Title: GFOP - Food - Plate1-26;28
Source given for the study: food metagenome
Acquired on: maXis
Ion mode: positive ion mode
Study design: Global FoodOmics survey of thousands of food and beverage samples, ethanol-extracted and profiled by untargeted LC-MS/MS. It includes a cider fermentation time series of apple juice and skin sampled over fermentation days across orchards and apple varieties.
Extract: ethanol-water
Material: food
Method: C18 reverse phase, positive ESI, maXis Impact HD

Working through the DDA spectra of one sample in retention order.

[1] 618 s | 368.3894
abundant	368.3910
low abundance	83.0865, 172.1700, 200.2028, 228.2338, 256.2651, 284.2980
C24H50NO+; most likely C24H49NO as [M+H]+. No structure assigned. Likely class: Fatty Acyls.
Annotated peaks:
83.0865: C6H11+
172.1700: C10H22NO+
228.2338: C14H30NO+
256.2651: C16H34NO+
368.3910: C24H50NO+ precursor
Ranked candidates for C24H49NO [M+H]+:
0.54 N-octylhexadecanamide, CCCCCCCCCCCCCCCC(=O)NCCCCCCCC
0.07 N-dodecyldodecanamide, CCCCCCCCCCCCNC(=O)CCCCCCCCCCC
0.06 amylamine-C19:0, CCCCCCCCCCCCCCCCCCC(=O)NCCCCC
0.03 14-methyl-N-octylpentadecanamide, CCCCCCCCNC(=O)CCCCCCCCCCCCC(C)C
0.30 not listed

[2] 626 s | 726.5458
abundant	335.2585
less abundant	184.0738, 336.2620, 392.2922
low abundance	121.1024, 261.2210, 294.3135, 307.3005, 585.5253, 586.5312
Ion formula C41H77NO7P+; adduct and structure open. Likely class: Glycerophospholipids.
Annotated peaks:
121.1024: C9H13+
261.2210: C18H29O+
307.3005: C21H39O+
335.2585: C21H35O3+
392.2922: C20H43NO4P+
585.5253: C39H69O3+
586.5312: C35H73NO3P+

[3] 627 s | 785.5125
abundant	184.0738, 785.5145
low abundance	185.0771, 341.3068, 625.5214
Unknown.

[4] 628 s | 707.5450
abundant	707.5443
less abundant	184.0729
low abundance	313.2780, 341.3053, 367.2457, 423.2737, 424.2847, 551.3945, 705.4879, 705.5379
Unknown.

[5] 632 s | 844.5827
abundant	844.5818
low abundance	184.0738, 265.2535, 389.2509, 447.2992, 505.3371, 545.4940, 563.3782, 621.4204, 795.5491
Ion formula C47H84NNaO8P+; adduct and structure open. Likely class: Glycerophospholipids. This ion alone may not settle the call.
Annotated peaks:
265.2535: C18H33O+
844.5818: C47H84NNaO8P+ precursor

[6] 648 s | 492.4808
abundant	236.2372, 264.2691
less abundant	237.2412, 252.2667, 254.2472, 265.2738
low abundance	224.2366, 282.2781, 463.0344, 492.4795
[M+H-H2O]+ of Cer 32:1;O2, C32H63NO3 (rule-based lipid annotation).
Annotated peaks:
224.2366: C15H30N+
236.2372: C16H30N+
254.2472: C16H32NO+
264.2691: C18H34N+
492.4795: C32H62NO2+ precursor

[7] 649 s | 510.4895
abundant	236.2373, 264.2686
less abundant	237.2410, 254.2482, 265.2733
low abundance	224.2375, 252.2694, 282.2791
ceramide; Cer 32:1;O2; C32H63NO3; [M+H]+.
Annotated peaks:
224.2375: C15H30N+
236.2373: C16H30N+
252.2694: C17H34N+
254.2482: C16H32NO+
264.2686: C18H34N+
282.2791: C18H36NO+

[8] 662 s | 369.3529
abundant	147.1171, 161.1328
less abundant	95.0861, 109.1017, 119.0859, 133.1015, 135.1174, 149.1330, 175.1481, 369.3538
Ion formula C27H45+; adduct and structure open. Likely class: Steroids and steroid derivatives.
Annotated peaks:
95.0861: C7H11+
109.1017: C8H13+
119.0859: C9H11+
133.1015: C10H13+
135.1174: C10H15+
147.1171: C11H15+
149.1330: C11H17+
161.1328: C12H17+
175.1481: C13H19+
369.3538: C27H45+ precursor

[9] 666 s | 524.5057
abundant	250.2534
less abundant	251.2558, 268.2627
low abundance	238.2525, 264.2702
C33H66NO3+; most likely C33H65NO3 as [M+H]+. No structure assigned. Likely class: Sphingolipids.
Annotated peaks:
238.2525: C16H32N+
250.2534: C17H32N+
264.2702: C18H34N+
268.2627: C17H34NO+

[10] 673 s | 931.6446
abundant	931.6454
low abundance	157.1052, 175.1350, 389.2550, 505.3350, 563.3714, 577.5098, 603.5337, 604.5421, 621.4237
Not annotated.

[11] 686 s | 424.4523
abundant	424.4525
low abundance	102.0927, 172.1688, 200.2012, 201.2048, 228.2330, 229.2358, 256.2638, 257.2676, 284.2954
C28H58NO+; most likely C28H57NO as [M+H]+. No structure assigned. Likely class: Fatty Acyls.
Annotated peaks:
200.2012: C12H26NO+
228.2330: C14H30NO+
256.2638: C16H34NO+
284.2954: C18H38NO+
424.4525: C28H58NO+ precursor
Ranked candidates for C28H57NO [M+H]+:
0.46 N-hexadecyldodecanamide, CCCCCCCCCCCCCCCCNC(=O)CCCCCCCCCCC
0.14 N-dodecylhexadecanamide, CCCCCCCCCCCCCCCC(=O)NCCCCCCCCCCCC
0.07 N-octadecyldecanamide, CCCCCCCCCCCCCCCCCCNC(=O)CCCCCCCCC
0.04 N-octylicosanamide, CCCCCCCCCCCCCCCCCCCC(=O)NCCCCCCCC
0.03 N-tetradecyltetradecanamide, CCCCCCCCCCCCCCNC(=O)CCCCCCCCCCCCC
0.26 not listed

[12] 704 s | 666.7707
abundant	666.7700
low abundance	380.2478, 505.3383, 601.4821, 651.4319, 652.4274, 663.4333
Unassigned.

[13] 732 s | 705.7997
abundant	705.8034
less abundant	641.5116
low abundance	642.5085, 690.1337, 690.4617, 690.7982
Unassigned.

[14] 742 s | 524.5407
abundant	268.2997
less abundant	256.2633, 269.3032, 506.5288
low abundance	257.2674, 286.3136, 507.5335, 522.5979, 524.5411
C34H70NO2+; most likely C34H69NO2 as [M+H]+. No structure assigned.
Annotated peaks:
256.2633: C16H34NO+
268.2997: C18H38N+
506.5288: C34H68NO+
524.5411: C34H70NO2+ precursor
Ranked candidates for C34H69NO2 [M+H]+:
0.30 N-[(2S,3R)-3-hydroxyoctadecan-2-yl]hexadecanamide, CCCCCCCCCCCCCCCC(=O)NC(C)C(O)CCCCCCCCCCCCCCC
0.70 not listed
